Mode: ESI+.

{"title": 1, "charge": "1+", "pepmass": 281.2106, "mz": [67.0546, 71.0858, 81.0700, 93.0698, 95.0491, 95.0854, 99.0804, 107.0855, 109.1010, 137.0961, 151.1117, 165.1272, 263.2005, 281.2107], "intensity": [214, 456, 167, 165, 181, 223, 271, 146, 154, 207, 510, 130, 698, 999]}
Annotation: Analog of FA 18:3;O; mass difference -14.0157, -CH2. (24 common, 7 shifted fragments) So [M+H]+ of C17H28O3. The link is tentative. Observed at 5.7 min.
Peak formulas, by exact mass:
  67.0546: C5H7+
  71.0858: C5H11+
  81.0700: C6H9+
  93.0698: C7H9+
  95.0491: C6H7O+
  95.0854: C7H11+
  99.0804: C6H11O+
  107.0855: C8H11+
  109.1010: C8H13+
  137.0961: C9H13O+
  151.1117: C10H15O+
  165.1272: C11H17O+
  263.2005: C17H27O2+ (loss of H2O)
  281.2107: precursor

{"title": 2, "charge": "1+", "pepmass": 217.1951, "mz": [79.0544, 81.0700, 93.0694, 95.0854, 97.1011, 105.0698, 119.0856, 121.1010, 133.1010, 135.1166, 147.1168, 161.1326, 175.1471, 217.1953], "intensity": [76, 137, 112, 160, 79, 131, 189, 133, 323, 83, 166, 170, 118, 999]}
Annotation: The ion is C16H25+. Observed at 6.2 min.
Peak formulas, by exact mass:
  79.0544: C6H7+
  81.0700: C6H9+
  93.0694: C7H9+
  95.0854: C7H11+
  97.1011: C7H13+
  105.0698: C8H9+
  119.0856: C9H11+ (loss of C7H14)
  121.1010: C9H13+ (loss of C7H12)
  133.1010: C10H13+ (loss of C6H12)
  135.1166: C10H15+ (loss of C6H10)
  147.1168: C11H15+ (loss of C5H10)
  161.1326: C12H17+ (loss of C4H8)
  175.1471: C13H19+ (loss of C3H6)
  217.1953: precursor

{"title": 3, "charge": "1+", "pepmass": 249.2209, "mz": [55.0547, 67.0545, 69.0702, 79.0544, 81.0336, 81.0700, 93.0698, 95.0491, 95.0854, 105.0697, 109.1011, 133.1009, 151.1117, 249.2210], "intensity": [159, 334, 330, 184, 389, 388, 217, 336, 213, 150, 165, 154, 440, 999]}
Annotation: The ion is C17H29O+. Observed at 6.6 min.
Peak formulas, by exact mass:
  55.0547: C4H7+
  67.0545: C5H7+
  69.0702: C5H9+
  79.0544: C6H7+
  81.0336: C5H5O+
  81.0700: C6H9+
  93.0698: C7H9+
  95.0491: C6H7O+
  95.0854: C7H11+
  105.0697: C8H9+
  109.1011: C8H13+
  133.1009: C10H13+
  151.1117: C10H15O+ (loss of C7H14)
  249.2210: precursor

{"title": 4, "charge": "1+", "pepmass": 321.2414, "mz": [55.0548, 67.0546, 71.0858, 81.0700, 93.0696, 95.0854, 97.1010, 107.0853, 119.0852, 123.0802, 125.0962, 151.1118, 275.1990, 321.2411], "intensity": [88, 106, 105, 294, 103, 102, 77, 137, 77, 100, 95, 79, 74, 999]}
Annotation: The ion is C20H33O3+. Class: Fatty Acyls. Observed at 6.4 min.
Peak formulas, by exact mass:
  55.0548: C4H7+
  67.0546: C5H7+
  71.0858: C5H11+
  81.0700: C6H9+
  93.0696: C7H9+
  95.0854: C7H11+
  97.1010: C7H13+
  107.0853: C8H11+
  119.0852: C9H11+
  123.0802: C8H11O+
  125.0962: C8H13O+
  151.1118: C10H15O+
  321.2411: precursor

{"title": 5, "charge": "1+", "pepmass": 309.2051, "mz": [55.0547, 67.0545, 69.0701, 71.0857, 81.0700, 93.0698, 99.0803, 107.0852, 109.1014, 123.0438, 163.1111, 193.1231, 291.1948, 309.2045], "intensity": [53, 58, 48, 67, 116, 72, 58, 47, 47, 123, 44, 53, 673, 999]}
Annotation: C18H29O4+; most likely C18H28O4 as [M+H]+. No structure assigned. Observed at 5.6 min.
Peak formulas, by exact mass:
  55.0547: C4H7+
  67.0545: C5H7+
  69.0701: C5H9+
  71.0857: C5H11+
  81.0700: C6H9+
  93.0698: C7H9+
  99.0803: C6H11O+
  107.0852: C8H11+
  109.1014: C8H13+
  123.0438: C7H7O2+
  163.1111: C11H15O+
  193.1231: C12H17O2+
  291.1948: C18H27O3+ (loss of H2O)
  309.2045: precursor

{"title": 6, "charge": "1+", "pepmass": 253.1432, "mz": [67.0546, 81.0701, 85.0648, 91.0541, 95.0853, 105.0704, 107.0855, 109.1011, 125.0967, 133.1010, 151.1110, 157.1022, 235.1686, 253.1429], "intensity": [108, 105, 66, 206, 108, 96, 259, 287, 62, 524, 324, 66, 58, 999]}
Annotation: The ion is C14H21O4+. Observed at 5.0 min.
Peak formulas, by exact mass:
  67.0546: C5H7+
  81.0701: C6H9+
  85.0648: C5H9O+
  91.0541: C7H7+
  95.0853: C7H11+
  105.0704: C8H9+
  107.0855: C8H11+
  109.1011: C8H13+
  125.0967: C8H13O+
  133.1010: C10H13+
  151.1110: C10H15O+
  253.1429: precursor

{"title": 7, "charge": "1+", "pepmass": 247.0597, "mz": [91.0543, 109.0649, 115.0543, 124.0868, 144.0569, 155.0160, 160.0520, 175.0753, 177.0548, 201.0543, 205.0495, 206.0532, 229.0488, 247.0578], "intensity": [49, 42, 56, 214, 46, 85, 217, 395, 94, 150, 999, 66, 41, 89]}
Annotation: The ion is C13H11O5+. Observed at 5.6 min.
Peak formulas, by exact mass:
  91.0543: C7H7+
  115.0543: C9H7+
  160.0520: C10H8O2+•
  175.0753: C11H11O2+ (loss of C2O3)
  177.0548: C10H9O3+ (loss of C3H2O2)
  201.0543: C12H9O3+ (loss of CH2O2)
  205.0495: C11H9O4+ (loss of C2H2O)
  229.0488: C13H9O4+ (loss of H2O)
  247.0578: precursor

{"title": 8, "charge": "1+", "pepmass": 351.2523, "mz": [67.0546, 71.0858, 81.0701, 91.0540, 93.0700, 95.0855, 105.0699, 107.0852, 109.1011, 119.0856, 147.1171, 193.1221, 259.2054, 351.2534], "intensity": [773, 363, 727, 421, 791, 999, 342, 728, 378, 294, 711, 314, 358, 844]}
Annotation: The ion is C21H35O4+. Observed at 5.4 min.
Peak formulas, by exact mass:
  67.0546: C5H7+
  71.0858: C5H11+
  81.0701: C6H9+
  91.0540: C7H7+
  93.0700: C7H9+
  95.0855: C7H11+
  105.0699: C8H9+
  107.0852: C8H11+
  109.1011: C8H13+
  119.0856: C9H11+
  147.1171: C11H15+
  193.1221: C12H17O2+
  259.2054: C18H27O+ (loss of C3H8O3)
  351.2534: precursor

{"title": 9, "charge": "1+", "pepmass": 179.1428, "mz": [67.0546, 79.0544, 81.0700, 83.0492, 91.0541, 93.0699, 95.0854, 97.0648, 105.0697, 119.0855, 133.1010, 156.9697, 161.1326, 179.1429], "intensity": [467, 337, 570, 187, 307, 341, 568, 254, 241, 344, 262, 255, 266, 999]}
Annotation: The ion is C12H19O+. Observed at 6.5 min.
Peak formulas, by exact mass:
  67.0546: C5H7+
  79.0544: C6H7+
  81.0700: C6H9+ (loss of C6H10O)
  83.0492: C5H7O+ (loss of C7H12)
  91.0541: C7H7+ (loss of C5H12O)
  93.0699: C7H9+ (loss of C5H10O)
  95.0854: C7H11+ (loss of C5H8O)
  97.0648: C6H9O+ (loss of C6H10)
  105.0697: C8H9+ (loss of C4H10O)
  119.0855: C9H11+ (loss of C3H8O)
  133.1010: C10H13+ (loss of C2H6O)
  161.1326: C12H17+ (loss of H2O)
  179.1429: precursor

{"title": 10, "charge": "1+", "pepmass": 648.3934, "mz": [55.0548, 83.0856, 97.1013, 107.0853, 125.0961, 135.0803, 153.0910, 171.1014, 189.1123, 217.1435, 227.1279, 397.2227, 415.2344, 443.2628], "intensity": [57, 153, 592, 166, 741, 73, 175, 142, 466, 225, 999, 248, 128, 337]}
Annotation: C32H58NO12+; most likely C32H54O12 as [M+NH4]+. No structure assigned. Observed at 6.4 min.
Peak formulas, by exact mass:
  55.0548: C4H7+
  83.0856: C6H11+
  97.1013: C7H13+
  107.0853: C8H11+
  125.0961: C8H13O+
  135.0803: C9H11O+
  153.0910: C9H13O2+
  171.1014: C9H15O3+
  189.1123: C9H17O4+
  217.1435: C11H21O4+
  227.1279: C12H19O4+
  397.2227: C21H33O7+
  443.2628: C23H39O8+

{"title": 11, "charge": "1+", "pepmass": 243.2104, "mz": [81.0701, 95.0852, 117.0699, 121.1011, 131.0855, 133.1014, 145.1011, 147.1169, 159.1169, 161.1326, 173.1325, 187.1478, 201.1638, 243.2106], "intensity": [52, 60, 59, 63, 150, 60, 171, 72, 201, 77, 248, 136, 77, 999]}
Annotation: The ion is C18H27+. Observed at 5.9 min.
Peak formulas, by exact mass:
  81.0701: C6H9+
  95.0852: C7H11+
  117.0699: C9H9+
  121.1011: C9H13+
  131.0855: C10H11+
  133.1014: C10H13+
  145.1011: C11H13+ (loss of C7H14)
  147.1169: C11H15+ (loss of C7H12)
  159.1169: C12H15+ (loss of C6H12)
  161.1326: C12H17+ (loss of C6H10)
  173.1325: C13H17+ (loss of C5H10)
  187.1478: C14H19+ (loss of C4H8)
  201.1638: C15H21+ (loss of C3H6)
  243.2106: precursor

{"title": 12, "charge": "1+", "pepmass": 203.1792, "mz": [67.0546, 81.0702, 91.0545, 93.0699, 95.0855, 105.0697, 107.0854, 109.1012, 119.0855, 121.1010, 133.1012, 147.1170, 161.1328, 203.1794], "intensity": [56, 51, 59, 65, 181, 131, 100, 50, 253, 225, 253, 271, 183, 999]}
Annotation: The ion is C15H23+. Observed at 6.0 min.
Peak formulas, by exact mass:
  67.0546: C5H7+
  81.0702: C6H9+
  91.0545: C7H7+
  93.0699: C7H9+
  95.0855: C7H11+
  105.0697: C8H9+ (loss of C7H14)
  107.0854: C8H11+ (loss of C7H12)
  109.1012: C8H13+ (loss of C7H10)
  119.0855: C9H11+ (loss of C6H12)
  121.1010: C9H13+ (loss of C6H10)
  133.1012: C10H13+ (loss of C5H10)
  147.1170: C11H15+ (loss of C4H8)
  161.1328: C12H17+ (loss of C3H6)
  203.1794: precursor

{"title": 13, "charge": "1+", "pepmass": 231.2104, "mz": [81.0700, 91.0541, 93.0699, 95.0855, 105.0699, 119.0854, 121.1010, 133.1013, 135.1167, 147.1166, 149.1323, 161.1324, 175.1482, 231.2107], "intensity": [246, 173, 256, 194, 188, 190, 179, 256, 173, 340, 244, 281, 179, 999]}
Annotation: The ion is C17H27+. Observed at 6.6 min.
Peak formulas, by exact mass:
  81.0700: C6H9+
  91.0541: C7H7+
  93.0699: C7H9+
  95.0855: C7H11+
  105.0699: C8H9+
  119.0854: C9H11+
  121.1010: C9H13+
  133.1013: C10H13+ (loss of C7H14)
  135.1167: C10H15+ (loss of C7H12)
  147.1166: C11H15+ (loss of C6H12)
  149.1323: C11H17+ (loss of C6H10)
  161.1324: C12H17+ (loss of C5H10)
  175.1482: C13H19+ (loss of C4H8)
  231.2107: precursor

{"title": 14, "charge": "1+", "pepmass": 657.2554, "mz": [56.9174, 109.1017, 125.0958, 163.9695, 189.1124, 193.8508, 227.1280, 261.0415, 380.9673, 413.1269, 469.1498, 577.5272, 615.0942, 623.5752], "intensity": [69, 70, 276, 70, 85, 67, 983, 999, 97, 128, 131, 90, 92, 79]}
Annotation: Not annotated. Observed at 5.6 min.

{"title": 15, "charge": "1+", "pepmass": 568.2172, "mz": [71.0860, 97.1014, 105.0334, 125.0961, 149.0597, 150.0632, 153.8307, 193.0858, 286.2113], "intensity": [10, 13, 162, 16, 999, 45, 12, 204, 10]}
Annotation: C30H34NO10+; most likely C30H30O10 as [M+NH4]+. No structure assigned. Observed at 6.5 min.
Peak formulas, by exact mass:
  105.0334: C7H5O+
  149.0597: C9H9O2+
  193.0858: C11H13O3+
Chance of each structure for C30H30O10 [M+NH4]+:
  O=C(OCCOCCOC(=O)c1ccccc1C(=O)OCCOCCOC(=O)c1ccccc1)c1ccccc1 (in silico), p=0.19
  none of these, p=0.81

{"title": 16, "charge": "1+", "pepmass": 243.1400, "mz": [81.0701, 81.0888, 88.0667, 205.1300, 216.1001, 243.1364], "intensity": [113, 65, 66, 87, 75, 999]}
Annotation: No confident match or formula. Observed at 6.1 min.

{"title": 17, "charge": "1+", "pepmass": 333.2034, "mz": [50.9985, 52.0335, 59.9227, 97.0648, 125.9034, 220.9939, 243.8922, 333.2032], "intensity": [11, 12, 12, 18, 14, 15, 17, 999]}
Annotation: No annotation. Observed at 6.2 min.

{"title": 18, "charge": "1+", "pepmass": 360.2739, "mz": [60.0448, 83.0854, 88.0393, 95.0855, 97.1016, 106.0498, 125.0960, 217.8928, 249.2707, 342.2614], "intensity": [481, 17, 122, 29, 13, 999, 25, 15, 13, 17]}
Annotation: C19H38NO5+; most likely C19H37NO5 as [M+H]+. No structure assigned. Class: Carboxylic acids and derivatives. Observed at 5.9 min.
Peak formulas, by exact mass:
  60.0448: C2H6NO+
  88.0393: C3H6NO2+
  106.0498: C3H8NO3+
Chance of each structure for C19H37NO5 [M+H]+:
  O=C(CCCCCCCCCCCCCCCO)NC(CO)C(=O)O (in silico), p=0.10
  3-hydroxyhexadecanoyl serine, CCCCCCCCCCCCCC(O)CC(=O)NC(CO)C(=O)O (in silico), p=0.04
  none of these, p=0.86

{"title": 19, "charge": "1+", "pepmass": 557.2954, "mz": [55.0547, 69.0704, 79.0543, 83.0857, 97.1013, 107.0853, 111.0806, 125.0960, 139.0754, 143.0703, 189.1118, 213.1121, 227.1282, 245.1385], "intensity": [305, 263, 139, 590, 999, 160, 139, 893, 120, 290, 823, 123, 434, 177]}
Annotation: The ion is C28H45O11+. Observed at 5.2 min.
Peak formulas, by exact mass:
  55.0547: C4H7+
  69.0704: C5H9+
  79.0543: C6H7+
  83.0857: C6H11+
  97.1013: C7H13+
  107.0853: C8H11+
  111.0806: C7H11O+
  125.0960: C8H13O+
  139.0754: C8H11O2+
  143.0703: C7H11O3+
  189.1118: C9H17O4+
  213.1121: C11H17O4+
  227.1282: C12H19O4+
  245.1385: C12H21O5+

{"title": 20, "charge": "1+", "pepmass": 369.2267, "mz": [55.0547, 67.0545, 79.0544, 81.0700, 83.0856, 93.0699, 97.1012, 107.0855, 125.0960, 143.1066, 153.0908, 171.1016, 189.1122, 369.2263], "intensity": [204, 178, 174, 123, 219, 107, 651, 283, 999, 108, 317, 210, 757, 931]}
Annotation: The ion is C20H33O6+. Observed at 5.5 min.
Peak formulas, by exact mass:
  55.0547: C4H7+
  67.0545: C5H7+
  79.0544: C6H7+
  81.0700: C6H9+
  83.0856: C6H11+
  93.0699: C7H9+
  97.1012: C7H13+
  107.0855: C8H11+
  125.0960: C8H13O+
  143.1066: C8H15O2+
  153.0908: C9H13O2+
  171.1016: C9H15O3+
  189.1122: C9H17O4+
  369.2263: precursor

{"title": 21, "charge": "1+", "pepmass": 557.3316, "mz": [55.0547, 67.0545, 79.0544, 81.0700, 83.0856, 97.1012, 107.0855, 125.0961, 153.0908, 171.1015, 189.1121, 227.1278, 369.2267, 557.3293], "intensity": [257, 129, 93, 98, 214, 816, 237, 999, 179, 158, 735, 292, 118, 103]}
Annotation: The ion is C29H49O10+. Observed at 5.5 min.
Peak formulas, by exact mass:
  55.0547: C4H7+
  67.0545: C5H7+
  79.0544: C6H7+
  81.0700: C6H9+
  83.0856: C6H11+
  97.1012: C7H13+
  107.0855: C8H11+
  125.0961: C8H13O+
  153.0908: C9H13O2+
  171.1015: C9H15O3+
  189.1121: C9H17O4+
  227.1278: C12H19O4+
  369.2267: C20H33O6+
  557.3293: precursor

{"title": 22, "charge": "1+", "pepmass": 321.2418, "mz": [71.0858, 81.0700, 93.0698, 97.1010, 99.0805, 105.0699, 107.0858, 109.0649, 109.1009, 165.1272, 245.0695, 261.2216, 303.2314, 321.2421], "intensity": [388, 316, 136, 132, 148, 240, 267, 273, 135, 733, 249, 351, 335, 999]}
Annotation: The ion is C20H33O3+. Observed at 5.6 min.
Peak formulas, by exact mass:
  71.0858: C5H11+
  81.0700: C6H9+
  93.0698: C7H9+
  97.1010: C7H13+
  99.0805: C6H11O+
  105.0699: C8H9+
  107.0858: C8H11+
  109.0649: C7H9O+
  109.1009: C8H13+
  165.1272: C11H17O+
  261.2216: C18H29O+ (loss of C2H4O2)
  303.2314: C20H31O2+ (loss of H2O)
  321.2421: precursor

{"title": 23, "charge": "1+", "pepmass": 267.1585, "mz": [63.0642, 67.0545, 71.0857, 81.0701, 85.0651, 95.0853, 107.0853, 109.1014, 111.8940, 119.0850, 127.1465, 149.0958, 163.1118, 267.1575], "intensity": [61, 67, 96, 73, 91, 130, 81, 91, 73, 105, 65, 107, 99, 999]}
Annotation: The ion is C15H23O4+. Observed at 6.0 min.
Peak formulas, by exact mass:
  67.0545: C5H7+
  71.0857: C5H11+
  81.0701: C6H9+
  85.0651: C5H9O+
  95.0853: C7H11+
  107.0853: C8H11+
  109.1014: C8H13+
  119.0850: C9H11+
  149.0958: C10H13O+
  163.1118: C11H15O+
  267.1575: precursor
Chance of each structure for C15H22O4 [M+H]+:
  CC1=COC2OC3(C)CCC4C(C)CCC1C24OO3, p=0.24
  Deoxyartemisinin, CC1CCC2C(C)C(=O)OC3OC4(C)CCC1C32O4, p=0.06
  none of these, p=0.70

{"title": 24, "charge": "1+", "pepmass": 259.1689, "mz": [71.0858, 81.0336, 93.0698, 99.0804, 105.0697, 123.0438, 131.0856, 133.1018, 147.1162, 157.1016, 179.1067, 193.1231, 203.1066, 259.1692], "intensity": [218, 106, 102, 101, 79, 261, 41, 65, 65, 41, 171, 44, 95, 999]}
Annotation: The ion is C17H23O2+. Observed at 5.6 min.
Peak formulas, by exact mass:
  71.0858: C5H11+
  81.0336: C5H5O+
  93.0698: C7H9+
  99.0804: C6H11O+
  105.0697: C8H9+
  123.0438: C7H7O2+
  131.0856: C10H11+
  133.1018: C10H13+
  147.1162: C11H15+
  157.1016: C12H13+
  179.1067: C11H15O2+ (loss of C6H8)
  193.1231: C12H17O2+ (loss of C5H6)
  203.1066: C13H15O2+ (loss of C4H8)
  259.1692: precursor

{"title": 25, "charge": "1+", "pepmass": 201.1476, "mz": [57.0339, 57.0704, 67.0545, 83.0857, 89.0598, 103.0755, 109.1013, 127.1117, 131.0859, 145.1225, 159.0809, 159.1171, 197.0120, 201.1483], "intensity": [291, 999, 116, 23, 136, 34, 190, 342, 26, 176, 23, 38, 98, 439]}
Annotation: The ion is C11H21O3+. Observed at 5.8 min.
Peak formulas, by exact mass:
  57.0339: C3H5O+
  57.0704: C4H9+
  67.0545: C5H7+
  109.1013: C8H13+ (loss of C3H8O3)
  127.1117: C8H15O+ (loss of C3H6O2)
  145.1225: C8H17O2+ (loss of C3H4O)
  201.1483: precursor

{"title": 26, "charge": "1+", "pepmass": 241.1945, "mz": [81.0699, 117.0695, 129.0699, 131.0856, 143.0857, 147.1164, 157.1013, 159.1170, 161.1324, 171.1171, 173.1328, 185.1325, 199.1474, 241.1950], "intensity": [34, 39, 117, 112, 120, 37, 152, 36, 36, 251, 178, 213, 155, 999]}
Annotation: The ion is C18H25+. Observed at 6.6 min.
Peak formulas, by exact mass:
  81.0699: C6H9+
  117.0695: C9H9+
  129.0699: C10H9+
  131.0856: C10H11+
  143.0857: C11H11+ (loss of C7H14)
  147.1164: C11H15+ (loss of C7H10)
  157.1013: C12H13+ (loss of C6H12)
  159.1170: C12H15+ (loss of C6H10)
  161.1324: C12H17+ (loss of C6H8)
  171.1171: C13H15+ (loss of C5H10)
  173.1328: C13H17+ (loss of C5H8)
  185.1325: C14H17+ (loss of C4H8)
  199.1474: C15H19+ (loss of C3H6)
  241.1950: precursor

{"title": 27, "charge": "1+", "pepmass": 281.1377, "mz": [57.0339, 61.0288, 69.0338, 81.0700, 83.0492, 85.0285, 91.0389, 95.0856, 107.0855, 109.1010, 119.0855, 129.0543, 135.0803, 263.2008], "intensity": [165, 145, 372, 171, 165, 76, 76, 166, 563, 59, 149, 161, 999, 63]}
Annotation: The ion is C15H21O5+. Observed at 5.6 min.
Peak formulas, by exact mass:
  57.0339: C3H5O+
  61.0288: C2H5O2+
  69.0338: C4H5O+
  81.0700: C6H9+
  83.0492: C5H7O+
  85.0285: C4H5O2+
  91.0389: C3H7O3+
  95.0856: C7H11+
  107.0855: C8H11+
  109.1010: C8H13+
  119.0855: C9H11+
  129.0543: C6H9O3+
  135.0803: C9H11O+
Chance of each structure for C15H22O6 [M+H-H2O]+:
  Cc1ccc(C2OC(CO)C(O)C(C(O)CO)O2)cc1C, p=0.27
  Cc1ccc(C2OCC(O)C(C(O)C(O)CO)O2)cc1C, p=0.09
  Cc1ccc(C2OCC(O)C(C(O)C(O)CO)O2)c(C)c1, p=0.07
  none of these, p=0.57

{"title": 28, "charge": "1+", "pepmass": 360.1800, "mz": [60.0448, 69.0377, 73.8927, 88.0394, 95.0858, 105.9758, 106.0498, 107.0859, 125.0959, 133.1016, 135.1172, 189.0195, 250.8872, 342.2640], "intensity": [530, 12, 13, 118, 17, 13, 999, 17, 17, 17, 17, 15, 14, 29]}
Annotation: Precursor ion composition C20H26NO5+; no structure assigned. Observed at 5.8 min.
Peak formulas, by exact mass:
  60.0448: C2H6NO+
  88.0394: C3H6NO2+
  106.0498: C3H8NO3+

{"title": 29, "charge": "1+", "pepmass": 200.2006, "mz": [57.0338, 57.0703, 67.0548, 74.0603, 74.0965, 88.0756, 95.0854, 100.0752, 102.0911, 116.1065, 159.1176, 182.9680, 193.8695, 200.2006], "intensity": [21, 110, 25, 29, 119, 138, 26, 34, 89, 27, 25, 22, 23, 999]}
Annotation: C12H26NO+; most likely C12H25NO as [M+H]+. No structure assigned. Class: Fatty Acyls. Observed at 6.0 min.
Peak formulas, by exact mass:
  57.0338: C3H5O+
  57.0703: C4H9+
  67.0548: C5H7+
  74.0603: C3H8NO+
  74.0965: C4H12N+
  88.0756: C4H10NO+
  95.0854: C7H11+
  100.0752: C5H10NO+
  102.0911: C5H12NO+ (loss of C7H14)
  116.1065: C6H14NO+ (loss of C6H12)
  200.2006: precursor
Chance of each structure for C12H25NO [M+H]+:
  Dodecanamide, CCCCCCCCCCCC(N)=O, p=0.38
  N,N-Dimethyldecanamide, CCCCCCCCCC(=O)N(C)C, p=0.06
  none of these, p=0.56

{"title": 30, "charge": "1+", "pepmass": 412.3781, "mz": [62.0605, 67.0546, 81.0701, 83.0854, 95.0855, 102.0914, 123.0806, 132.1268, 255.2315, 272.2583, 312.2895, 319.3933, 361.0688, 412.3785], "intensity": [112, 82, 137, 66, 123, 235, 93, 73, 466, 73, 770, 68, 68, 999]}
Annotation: C25H50NO3+; most likely C25H49NO3 as [M+H]+. No structure assigned. Observed at 6.4 min.
Peak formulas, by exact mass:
  62.0605: C2H8NO+
  67.0546: C5H7+
  81.0701: C6H9+
  83.0854: C6H11+
  95.0855: C7H11+
  102.0914: C5H12NO+
  123.0806: C8H11O+
  255.2315: C16H31O2+
  272.2583: C16H34NO2+
  312.2895: C19H38NO2+
  412.3785: precursor
Chance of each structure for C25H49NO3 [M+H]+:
  CCCCCCCCCCCCCC(=O)OCCN1C(C)(C)CC(O)CC1(C)C (in silico), p=0.19
  none of these, p=0.81

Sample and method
Organism: Homo sapiens
Instrument: Q Exactive
Run details: method: C18 reverse phase, positive mode, Q Exactive; extract: ethanol-water (9:1); treatment: sleep restriction/sleep loss; material: stool; time: visit 2
Dataset: ONR Primary - Stool
Repository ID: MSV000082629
